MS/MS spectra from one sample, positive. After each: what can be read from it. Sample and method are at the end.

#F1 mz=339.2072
79.055: 1226 C6H7+ | 107.049: 428 C7H7O+ | 139.075: 1127 C8H11O2+ | 158.096: 900 C11H12N+ | 195.105: 259 C14H13N+• | 196.112: 1332 C14H14N+ | 222.092: 453 C15H12NO+ | 248.144: 360 C18H18N+ loss of C3H9NO2 | 307.181: 300 C20H23N2O+ loss of CH4O | 339.207: 9999 C21H27N2O2+ precursor
Best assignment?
Likely formula C21H26N2O2 ([M+H]+, ion C21H27N2O2+). Estimated probability 0.98. tR 2.7 min.
Structure candidates for C21H26N2O2 [M+H]+, most likely first: Talcarpine, CC1OCC2C(CC3c4c(c5ccccc5n4C)CC2N3C)C1C=O (0.05); CC=C1CN(C)C2Cc3c([nH]c4ccccc34)CCC1C2C(=O)OC (in silico) (0.05); other (0.90)

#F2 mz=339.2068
79.055: 826 C6H7+ | 107.049: 307 C7H7O+ | 139.075: 1167 C8H11O2+ | 158.096: 699 C11H12N+ | 196.112: 1048 C14H14N+ | 222.090: 311 C15H12NO+ | 224.107: 189 C15H14NO+ | 248.143: 246 C18H18N+ loss of C3H9NO2 | 307.180: 354 C20H23N2O+ loss of CH4O | 339.206: 9999 C21H27N2O2+ precursor
Which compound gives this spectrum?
Likely formula C21H26N2O2 ([M+H]+, ion C21H27N2O2+). Estimated probability 0.98. tR 2.8 min.
Structure candidates for C21H26N2O2 [M+H]+, most likely first: Talcarpine, CC1OCC2C(CC3c4c(c5ccccc5n4C)CC2N3C)C1C=O (0.05); CC=C1CN(C)C2Cc3c([nH]c4ccccc34)CCC1C2C(=O)OC (in silico) (0.05); other (0.90)

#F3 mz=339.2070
79.055: 980 C6H7+ | 107.049: 454 C7H7O+ | 139.075: 1341 C8H11O2+ | 158.096: 733 C11H12N+ | 195.104: 245 C14H13N+• | 196.112: 1254 C14H14N+ | 222.091: 397 C15H12NO+ | 248.143: 380 C18H18N+ loss of C3H9NO2 | 307.180: 362 C20H23N2O+ loss of CH4O | 339.207: 9999 C21H27N2O2+ precursor
Best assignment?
Likely formula C21H26N2O2 ([M+H]+, ion C21H27N2O2+). Estimated probability 0.98. tR 2.8 min.
Structure candidates for C21H26N2O2 [M+H]+, most likely first: Talcarpine, CC1OCC2C(CC3c4c(c5ccccc5n4C)CC2N3C)C1C=O (0.05); CC=C1CN(C)C2Cc3c([nH]c4ccccc34)CCC1C2C(=O)OC (in silico) (0.05); other (0.90)

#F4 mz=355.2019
92.005: 632 | 121.088: 701 C8H11N+• | 157.088: 1163 C11H11N+• | 158.096: 1027 C11H12N+ | 194.118: 1056 C11H16NO2+ | 216.951: 675 | 265.170: 843 C18H21N2+ loss of C3H6O3 | 308.899: 845 | 337.190: 845 C21H25N2O2+ loss of H2O | 355.201: 9999 C21H27N2O3+ precursor
Identity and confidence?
Composition C21H27N2O3+; not identified further. Estimated probability 0.91. tR 2.8 min.

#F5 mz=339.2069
79.055: 889 C6H7+ | 107.049: 399 C7H7O+ | 139.075: 1034 C8H11O2+ | 158.096: 673 C11H12N+ | 196.112: 1037 C14H14N+ | 222.091: 408 C15H12NO+ | 224.107: 218 C15H14NO+ | 248.143: 320 C18H18N+ loss of C3H9NO2 | 307.181: 252 C20H23N2O+ loss of CH4O | 339.207: 9999 C21H27N2O2+ precursor
Identity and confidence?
Likely formula C21H26N2O2 ([M+H]+, ion C21H27N2O2+). Estimated probability 0.98. tR 2.9 min.
Structure candidates for C21H26N2O2 [M+H]+, most likely first: Talcarpine, CC1OCC2C(CC3c4c(c5ccccc5n4C)CC2N3C)C1C=O (0.05); CC=C1CN(C)C2Cc3c([nH]c4ccccc34)CCC1C2C(=O)OC (in silico) (0.05); other (0.90)

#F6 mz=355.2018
59.005: 472 | 157.088: 967 C11H11N+• | 158.097: 1471 C11H12N+ | 194.117: 994 C11H16NO2+ | 259.727: 591 | 265.170: 951 C18H21N2+ loss of C3H6O3 | 289.165: 616 | 310.181: 664 C20H24NO2+ loss of CH3NO | 337.189: 1072 C21H25N2O2+ loss of H2O | 355.201: 9999 C21H27N2O3+ precursor
Which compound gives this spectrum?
Composition C21H27N2O3+; not identified further. Estimated probability 0.97. tR 2.9 min.

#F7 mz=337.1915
92.978: 677 | 122.096: 2905 C8H12N+ | 127.927: 605 | 170.097: 1745 C12H12N+ | 230.118: 1555 C14H16NO2+ | 337.191: 9999 C21H25N2O2+ precursor
Identity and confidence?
Composition C21H25N2O2+; not identified further. Estimated probability 0.91. tR 2.9 min.

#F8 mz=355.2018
90.103: 744 | 121.088: 1238 C8H11N+• | 122.096: 1064 C8H12N+ | 157.088: 1025 C11H11N+• | 158.096: 1477 C11H12N+ | 177.080: 742 | 194.118: 951 C11H16NO2+ | 265.171: 962 C18H21N2+ loss of C3H6O3 | 337.190: 1389 C21H25N2O2+ loss of H2O | 355.201: 9999 C21H27N2O3+ precursor
Annotation?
Composition C21H27N2O3+; not identified further. Estimated probability 0.98. tR 2.9 min.

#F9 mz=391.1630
69.937: 135 | 71.086: 191 C5H11+ | 84.966: 141 | 149.023: 1409 C8H5O3+ | 167.034: 245 C8H7O4+ | 191.031: 351 C8H8NaO4+ | 234.073: 2612 C10H13NNaO4+ | 361.702: 180 | 391.163: 9999 C21H24N2NaO4+ precursor
Annotation?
Composition C21H24N2NaO4+; not identified further. Estimated probability 0.96. tR 3.0 min.

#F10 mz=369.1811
79.055: 438 C6H7+ | 158.097: 4555 C11H12N+ | 185.106: 572 C12H13N2+ | 277.134: 932 C18H17N2O+ loss of C3H8O3 | 323.175: 1094 C20H23N2O2+ loss of CH2O2 | 351.170: 9999 C21H23N2O3+ loss of H2O | 369.180: 1485 C21H25N2O4+ precursor
What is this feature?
Likely formula C21H24N2O4 ([M+H]+, ion C21H25N2O4+). Estimated probability 0.96. tR 3.0 min.

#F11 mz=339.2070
79.055: 849 C6H7+ | 107.049: 370 C7H7O+ | 139.075: 1119 C8H11O2+ | 158.096: 798 C11H12N+ | 196.112: 1006 C14H14N+ | 222.091: 399 C15H12NO+ | 224.107: 209 C15H14NO+ | 248.143: 305 C18H18N+ loss of C3H9NO2 | 307.180: 319 C20H23N2O+ loss of CH4O | 339.207: 9999 C21H27N2O2+ precursor
Identity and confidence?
Likely formula C21H26N2O2 ([M+H]+, ion C21H27N2O2+). Estimated probability 0.98. tR 3.3 min.
Structure candidates for C21H26N2O2 [M+H]+, most likely first: Talcarpine, CC1OCC2C(CC3c4c(c5ccccc5n4C)CC2N3C)C1C=O (0.05); CC=C1CN(C)C2Cc3c([nH]c4ccccc34)CCC1C2C(=O)OC (in silico) (0.05); other (0.90)

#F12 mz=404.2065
69.034: 1383 C4H5O+ | 83.050: 411 C5H7O+ | 85.029: 444 C4H5O2+ | 93.070: 1086 C7H9+ | 105.070: 9999 C8H9+ | 121.065: 4555 C8H9O+ | 129.055: 430 C6H9O3+ | 147.065: 385 | 267.123: 453 C14H19O5+ | 387.180: 1185 C22H27O6+ loss of NH3
Annotation?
Likely formula C22H26O6 ([M+NH4]+, ion C22H30NO6+). Estimated probability 0.97. tR 3.4 min.
Structure candidates for C22H26O6 [M+NH4]+, most likely first: Cc1ccc(C2OC3COC(c4ccc(C)cc4)OC3C(C(O)CO)O2)cc1 (0.47); Cc1ccc(C2OCC(C(O)C(O)C3COC(c4ccc(C)cc4)O3)O2)cc1 (0.09); Cc1ccccc1C1OC2COC(c3ccccc3C)OC2C(C(O)CO)O1 (0.04); Cc1ccc(C2OCC(C3OC(c4ccc(C)cc4)OC3C(O)CO)O2)cc1 (0.03); other (0.37)

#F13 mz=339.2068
79.055: 762 C6H7+ | 107.049: 468 C7H7O+ | 139.075: 1229 C8H11O2+ | 158.096: 802 C11H12N+ | 195.105: 221 C14H13N+• | 196.112: 1029 C14H14N+ | 222.091: 394 C15H12NO+ | 248.143: 299 C18H18N+ loss of C3H9NO2 | 307.180: 291 C20H23N2O+ loss of CH4O | 339.206: 9999 C21H27N2O2+ precursor
Identity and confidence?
Likely formula C21H26N2O2 ([M+H]+, ion C21H27N2O2+). Estimated probability 0.98. tR 3.5 min.
Structure candidates for C21H26N2O2 [M+H]+, most likely first: Talcarpine, CC1OCC2C(CC3c4c(c5ccccc5n4C)CC2N3C)C1C=O (0.05); CC=C1CN(C)C2Cc3c([nH]c4ccccc34)CCC1C2C(=O)OC (in silico) (0.05); other (0.90)

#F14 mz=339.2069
79.055: 846 C6H7+ | 107.049: 365 C7H7O+ | 139.075: 1042 C8H11O2+ | 158.096: 794 C11H12N+ | 196.112: 1030 C14H14N+ | 222.092: 352 C15H12NO+ | 224.107: 218 C15H14NO+ | 248.143: 298 C18H18N+ loss of C3H9NO2 | 307.179: 297 C20H23N2O+ loss of CH4O | 339.206: 9999 C21H27N2O2+ precursor
Annotation?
Likely formula C21H26N2O2 ([M+H]+, ion C21H27N2O2+). Estimated probability 0.98. tR 3.7 min.
Structure candidates for C21H26N2O2 [M+H]+, most likely first: Talcarpine, CC1OCC2C(CC3c4c(c5ccccc5n4C)CC2N3C)C1C=O (0.05); CC=C1CN(C)C2Cc3c([nH]c4ccccc34)CCC1C2C(=O)OC (in silico) (0.05); other (0.90)

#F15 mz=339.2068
79.055: 1044 C6H7+ | 107.049: 342 C7H7O+ | 139.075: 1164 C8H11O2+ | 158.096: 798 C11H12N+ | 196.112: 1097 C14H14N+ | 222.091: 420 C15H12NO+ | 248.143: 297 C18H18N+ loss of C3H9NO2 | 307.179: 327 C20H23N2O+ loss of CH4O | 308.165: 246 C20H22NO2+ loss of CH5N | 339.206: 9999 C21H27N2O2+ precursor
What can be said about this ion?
Likely formula C21H26N2O2 ([M+H]+, ion C21H27N2O2+). Estimated probability 0.98. tR 3.7 min.
Structure candidates for C21H26N2O2 [M+H]+, most likely first: Talcarpine, CC1OCC2C(CC3c4c(c5ccccc5n4C)CC2N3C)C1C=O (0.05); CC=C1CN(C)C2Cc3c([nH]c4ccccc34)CCC1C2C(=O)OC (in silico) (0.05); other (0.90)

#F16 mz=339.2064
79.054: 803 C6H7+ | 92.004: 237 | 107.049: 291 C7H7O+ | 139.075: 1001 C8H11O2+ | 158.096: 749 C11H12N+ | 196.112: 1041 C14H14N+ | 222.091: 396 C15H12NO+ | 224.105: 260 | 248.143: 241 C18H18N+ loss of C3H9NO2 | 339.206: 9999 C21H27N2O2+ precursor
Which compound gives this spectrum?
Likely formula C21H26N2O2 ([M+H]+, ion C21H27N2O2+). Estimated probability 0.98. tR 3.7 min.
Structure candidates for C21H26N2O2 [M+H]+, most likely first: Talcarpine, CC1OCC2C(CC3c4c(c5ccccc5n4C)CC2N3C)C1C=O (0.05); CC=C1CN(C)C2Cc3c([nH]c4ccccc34)CCC1C2C(=O)OC (in silico) (0.05); other (0.90)

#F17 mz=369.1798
144.080: 1291 C10H10N+ | 146.096: 842 C10H12N+ | 160.075: 960 C10H10NO+ | 172.075: 4575 C11H10NO+ | 174.091: 2688 C11H12NO+ | 186.091: 2600 C12H12NO+ | 309.159: 914 C19H21N2O2+ loss of C2H4O2 | 337.154: 1180 C20H21N2O3+ loss of CH4O | 341.183: 892 | 369.180: 9999 C21H25N2O4+ precursor
Which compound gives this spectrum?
Likely formula C21H24N2O4 ([M+H]+, ion C21H25N2O4+). Estimated probability 0.92. tR 3.8 min.
Structure candidates for C21H24N2O4 [M+H]+, most likely first: CC=C1CN2C3CC1C(O)(C(=O)OC)C2CC31C(=O)N(C)c2ccccc21 (0.22); other (0.78)

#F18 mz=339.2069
79.055: 829 C6H7+ | 107.049: 341 C7H7O+ | 139.075: 1008 C8H11O2+ | 158.096: 865 C11H12N+ | 196.112: 1059 C14H14N+ | 222.091: 229 C15H12NO+ | 224.106: 195 C15H14NO+ | 248.144: 263 C18H18N+ loss of C3H9NO2 | 307.181: 293 C20H23N2O+ loss of CH4O | 339.206: 9999 C21H27N2O2+ precursor
What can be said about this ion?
Likely formula C21H26N2O2 ([M+H]+, ion C21H27N2O2+). Estimated probability 0.98. tR 4.3 min.
Structure candidates for C21H26N2O2 [M+H]+, most likely first: Talcarpine, CC1OCC2C(CC3c4c(c5ccccc5n4C)CC2N3C)C1C=O (0.05); CC=C1CN(C)C2Cc3c([nH]c4ccccc34)CCC1C2C(=O)OC (in silico) (0.05); other (0.90)

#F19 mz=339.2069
79.055: 995 C6H7+ | 139.075: 1047 C8H11O2+ | 158.096: 747 C11H12N+ | 196.112: 1065 C14H14N+ | 222.091: 507 C15H12NO+ | 224.107: 261 C15H14NO+ | 307.179: 251 C20H23N2O+ loss of CH4O | 308.164: 251 C20H22NO2+ loss of CH5N | 310.179: 245 C20H24NO2+ loss of CH3N | 339.206: 9999 C21H27N2O2+ precursor
What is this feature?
Likely formula C21H26N2O2 ([M+H]+, ion C21H27N2O2+). Estimated probability 0.98. tR 5.1 min.
Structure candidates for C21H26N2O2 [M+H]+, most likely first: Talcarpine, CC1OCC2C(CC3c4c(c5ccccc5n4C)CC2N3C)C1C=O (0.05); CC=C1CN(C)C2Cc3c([nH]c4ccccc34)CCC1C2C(=O)OC (in silico) (0.05); other (0.90)

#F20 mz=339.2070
79.055: 885 C6H7+ | 107.049: 335 C7H7O+ | 139.075: 1367 C8H11O2+ | 158.096: 875 C11H12N+ | 196.112: 1033 C14H14N+ | 222.091: 373 C15H12NO+ | 224.107: 213 C15H14NO+ | 248.143: 349 C18H18N+ loss of C3H9NO2 | 307.180: 290 C20H23N2O+ loss of CH4O | 339.206: 9999 C21H27N2O2+ precursor
What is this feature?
Likely formula C21H26N2O2 ([M+H]+, ion C21H27N2O2+). Estimated probability 0.98. tR 5.3 min.
Structure candidates for C21H26N2O2 [M+H]+, most likely first: Talcarpine, CC1OCC2C(CC3c4c(c5ccccc5n4C)CC2N3C)C1C=O (0.05); CC=C1CN(C)C2Cc3c([nH]c4ccccc34)CCC1C2C(=O)OC (in silico) (0.05); other (0.90)

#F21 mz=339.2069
79.055: 980 C6H7+ | 107.049: 413 C7H7O+ | 139.075: 1028 C8H11O2+ | 158.096: 897 C11H12N+ | 196.112: 1012 C14H14N+ | 222.091: 384 C15H12NO+ | 224.106: 237 C15H14NO+ | 248.143: 250 C18H18N+ loss of C3H9NO2 | 307.180: 264 C20H23N2O+ loss of CH4O | 339.206: 9999 C21H27N2O2+ precursor
What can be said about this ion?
Likely formula C21H26N2O2 ([M+H]+, ion C21H27N2O2+). Estimated probability 0.98. tR 5.3 min.
Structure candidates for C21H26N2O2 [M+H]+, most likely first: Talcarpine, CC1OCC2C(CC3c4c(c5ccccc5n4C)CC2N3C)C1C=O (0.05); CC=C1CN(C)C2Cc3c([nH]c4ccccc34)CCC1C2C(=O)OC (in silico) (0.05); other (0.90)

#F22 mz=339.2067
79.055: 842 C6H7+ | 107.049: 392 C7H7O+ | 139.075: 1169 C8H11O2+ | 158.096: 855 C11H12N+ | 196.112: 1099 C14H14N+ | 222.091: 339 C15H12NO+ | 248.143: 284 C18H18N+ loss of C3H9NO2 | 307.180: 286 C20H23N2O+ loss of CH4O | 308.164: 214 C20H22NO2+ loss of CH5N | 339.206: 9999 C21H27N2O2+ precursor
What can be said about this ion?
Likely formula C21H26N2O2 ([M+H]+, ion C21H27N2O2+). Estimated probability 0.98. tR 5.7 min.
Structure candidates for C21H26N2O2 [M+H]+, most likely first: Talcarpine, CC1OCC2C(CC3c4c(c5ccccc5n4C)CC2N3C)C1C=O (0.05); CC=C1CN(C)C2Cc3c([nH]c4ccccc34)CCC1C2C(=O)OC (in silico) (0.05); other (0.90)

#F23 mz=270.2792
57.071: 2445 C4H9+ | 71.086: 2964 C5H11+ | 91.021: 473 | 154.975: 485 | 158.154: 2517 C9H20NO+ | 169.865: 536 | 256.296: 505 | 270.279: 9999 C17H36NO+ precursor
Annotation?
Likely formula C17H35NO ([M+H]+, ion C17H36NO+). Estimated probability 0.96. tR 5.9 min.
Structure candidates for C17H35NO [M+H]+, most likely first: N,N-bis(2-ethylhexyl)formamide, CCCCC(CC)CN(C=O)CC(CC)CCCC (0.28); N,N-dioctylformamide, CCCCCCCCN(C=O)CCCCCCCC (0.06); N-octylnonanamide, CCCCCCCCNC(=O)CCCCCCCC (0.04); other (0.62)

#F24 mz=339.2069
79.055: 889 C6H7+ | 139.075: 1177 C8H11O2+ | 158.096: 746 C11H12N+ | 195.104: 257 C14H13N+• | 196.112: 1112 C14H14N+ | 210.128: 257 C15H16N+ | 222.091: 409 C15H12NO+ | 224.107: 265 C15H14NO+ | 307.181: 317 C20H23N2O+ loss of CH4O | 339.207: 9999 C21H27N2O2+ precursor
Which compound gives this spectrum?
Likely formula C21H26N2O2 ([M+H]+, ion C21H27N2O2+). Estimated probability 0.98. tR 5.9 min.
Structure candidates for C21H26N2O2 [M+H]+, most likely first: Talcarpine, CC1OCC2C(CC3c4c(c5ccccc5n4C)CC2N3C)C1C=O (0.05); CC=C1CN(C)C2Cc3c([nH]c4ccccc34)CCC1C2C(=O)OC (in silico) (0.05); other (0.90)

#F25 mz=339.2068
79.055: 1112 C6H7+ | 107.049: 310 C7H7O+ | 139.075: 1234 C8H11O2+ | 158.096: 765 C11H12N+ | 195.104: 299 C14H13N+• | 196.112: 829 C14H14N+ | 222.091: 329 C15H12NO+ | 248.143: 309 C18H18N+ loss of C3H9NO2 | 307.180: 284 C20H23N2O+ loss of CH4O | 339.207: 9999 C21H27N2O2+ precursor
Which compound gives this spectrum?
Likely formula C21H26N2O2 ([M+H]+, ion C21H27N2O2+). Estimated probability 0.98. tR 6.0 min.
Structure candidates for C21H26N2O2 [M+H]+, most likely first: Talcarpine, CC1OCC2C(CC3c4c(c5ccccc5n4C)CC2N3C)C1C=O (0.05); CC=C1CN(C)C2Cc3c([nH]c4ccccc34)CCC1C2C(=O)OC (in silico) (0.05); other (0.90)

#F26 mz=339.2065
79.055: 693 C6H7+ | 107.049: 320 C7H7O+ | 139.075: 1200 C8H11O2+ | 158.096: 704 C11H12N+ | 196.112: 1097 C14H14N+ | 222.091: 357 C15H12NO+ | 224.106: 206 C15H14NO+ | 248.143: 251 C18H18N+ loss of C3H9NO2 | 307.179: 280 C20H23N2O+ loss of CH4O | 339.206: 9999 C21H27N2O2+ precursor
What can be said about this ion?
Likely formula C21H26N2O2 ([M+H]+, ion C21H27N2O2+). Estimated probability 0.98. tR 6.0 min.
Structure candidates for C21H26N2O2 [M+H]+, most likely first: Talcarpine, CC1OCC2C(CC3c4c(c5ccccc5n4C)CC2N3C)C1C=O (0.05); CC=C1CN(C)C2Cc3c([nH]c4ccccc34)CCC1C2C(=O)OC (in silico) (0.05); other (0.90)

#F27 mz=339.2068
79.055: 980 C6H7+ | 107.049: 271 C7H7O+ | 139.075: 1053 C8H11O2+ | 158.096: 624 C11H12N+ | 195.104: 303 C14H13N+• | 196.112: 1112 C14H14N+ | 210.127: 282 C15H16N+ | 222.091: 423 C15H12NO+ | 248.144: 327 C18H18N+ loss of C3H9NO2 | 339.206: 9999 C21H27N2O2+ precursor
Which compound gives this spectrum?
Likely formula C21H26N2O2 ([M+H]+, ion C21H27N2O2+). Estimated probability 0.98. tR 6.0 min.
Structure candidates for C21H26N2O2 [M+H]+, most likely first: Talcarpine, CC1OCC2C(CC3c4c(c5ccccc5n4C)CC2N3C)C1C=O (0.05); CC=C1CN(C)C2Cc3c([nH]c4ccccc34)CCC1C2C(=O)OC (in silico) (0.05); other (0.90)

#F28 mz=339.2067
79.054: 852 C6H7+ | 107.049: 268 C7H7O+ | 139.075: 1231 C8H11O2+ | 158.096: 824 C11H12N+ | 195.104: 236 C14H13N+• | 196.112: 1066 C14H14N+ | 222.089: 392 | 248.144: 274 C18H18N+ loss of C3H9NO2 | 307.180: 235 C20H23N2O+ loss of CH4O | 339.206: 9999 C21H27N2O2+ precursor
Which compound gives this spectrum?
Likely formula C21H26N2O2 ([M+H]+, ion C21H27N2O2+). Estimated probability 0.98. tR 6.3 min.
Structure candidates for C21H26N2O2 [M+H]+, most likely first: Talcarpine, CC1OCC2C(CC3c4c(c5ccccc5n4C)CC2N3C)C1C=O (0.05); CC=C1CN(C)C2Cc3c([nH]c4ccccc34)CCC1C2C(=O)OC (in silico) (0.05); other (0.90)

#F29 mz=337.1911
92.004: 762 | 110.004: 638 | 122.096: 3047 C8H12N+ | 170.096: 2247 C12H12N+ | 200.863: 962 | 230.117: 1859 C14H16NO2+ | 264.332: 684 | 337.190: 9999 C21H25N2O2+ precursor
What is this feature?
Composition C21H25N2O2+; not identified further. Estimated probability 0.98. tR 6.6 min.

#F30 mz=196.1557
85.076: 3592 C4H9N2+ | 92.012: 3740 | 100.076: 6871 | 112.087: 9999 C5H10N3+ loss of C4H8N2 | 114.091: 4643 | 138.103: 7627 C7H12N3+ loss of C2H6N2 | 153.113: 4354 C7H13N4+ loss of C2H5N | 164.042: 9022 | 179.130: 3826 C9H15N4+ loss of NH3 | 196.156: 6441 C9H18N5+ precursor
What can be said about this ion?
Composition C9H18N5+; not identified further. Estimated probability 0.99. tR 6.6 min.

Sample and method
Instrument: LTQ Orbitrap
Preparation in this study: Pure compounds analysed by LC-MS/MS on an LTQ Orbitrap in positive ion mode.
Method: LTQ Orbitrap, positive mode
Run type: standard
Material: pure plant-isolated natural compound
Title: MSMS-Chooser-[PF078-Stds-01]
Keywords: Natural produtcs, Plant isolated compounds, Pure compounds
